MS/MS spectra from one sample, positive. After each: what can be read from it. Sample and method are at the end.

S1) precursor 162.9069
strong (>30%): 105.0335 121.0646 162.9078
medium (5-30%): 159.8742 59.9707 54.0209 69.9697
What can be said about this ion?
Not annotated. tR 8.5 min.

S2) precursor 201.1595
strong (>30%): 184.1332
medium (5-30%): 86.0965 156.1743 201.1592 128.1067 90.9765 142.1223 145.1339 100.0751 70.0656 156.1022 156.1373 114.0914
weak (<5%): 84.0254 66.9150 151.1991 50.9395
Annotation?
C10H21N2O2+; most likely C10H20N2O2 as [M+H]+. No structure assigned. Confidence 0.78. tR 9.0 min.

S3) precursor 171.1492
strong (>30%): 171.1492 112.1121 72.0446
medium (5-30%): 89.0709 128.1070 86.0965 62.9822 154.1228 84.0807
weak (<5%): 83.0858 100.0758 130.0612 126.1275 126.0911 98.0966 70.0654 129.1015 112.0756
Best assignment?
Main product ions: 112.1121 C7H14N+, 89.0709 C3H9N2O+, 72.0446 C3H6NO+. C9H19N2O+; most likely C9H18N2O as [M+H]+. No structure assigned. Confidence 0.84. tR 9.0 min.

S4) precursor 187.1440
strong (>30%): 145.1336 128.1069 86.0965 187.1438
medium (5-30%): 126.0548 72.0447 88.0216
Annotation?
Peaks explained: 145.1336 C7H17N2O+, 128.1069 C7H14NO+, 86.0965 C5H12N+, 72.0447 C3H6NO+. [M+H]+ of C9H18N2O2: N-(5-acetamidopentyl)acetamide, CC(=O)NCCCCCNC(C)=O, or an isomer much like it. Likely class: Carboxylic acids and derivatives. Confidence 0.98. tR 9.1 min.
Chance of each structure for C9H18N2O2 [M+H]+: 0.49 N-(5-acetamidopentyl)acetamide, CC(=O)NCCCCCNC(C)=O | 0.51 something else

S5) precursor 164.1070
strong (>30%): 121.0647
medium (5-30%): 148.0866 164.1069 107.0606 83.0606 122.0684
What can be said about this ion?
The ion is C10H14NO+. Confidence 0.95. tR 9.4 min.

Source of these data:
Instrument: Q Exactive
Study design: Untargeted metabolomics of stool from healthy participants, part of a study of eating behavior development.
Run details: run type: standard; method: C18 RP-UHPLC, Q Exactive, positive mode
Project: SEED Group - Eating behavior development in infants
Tags: Metabolomics
MassIVE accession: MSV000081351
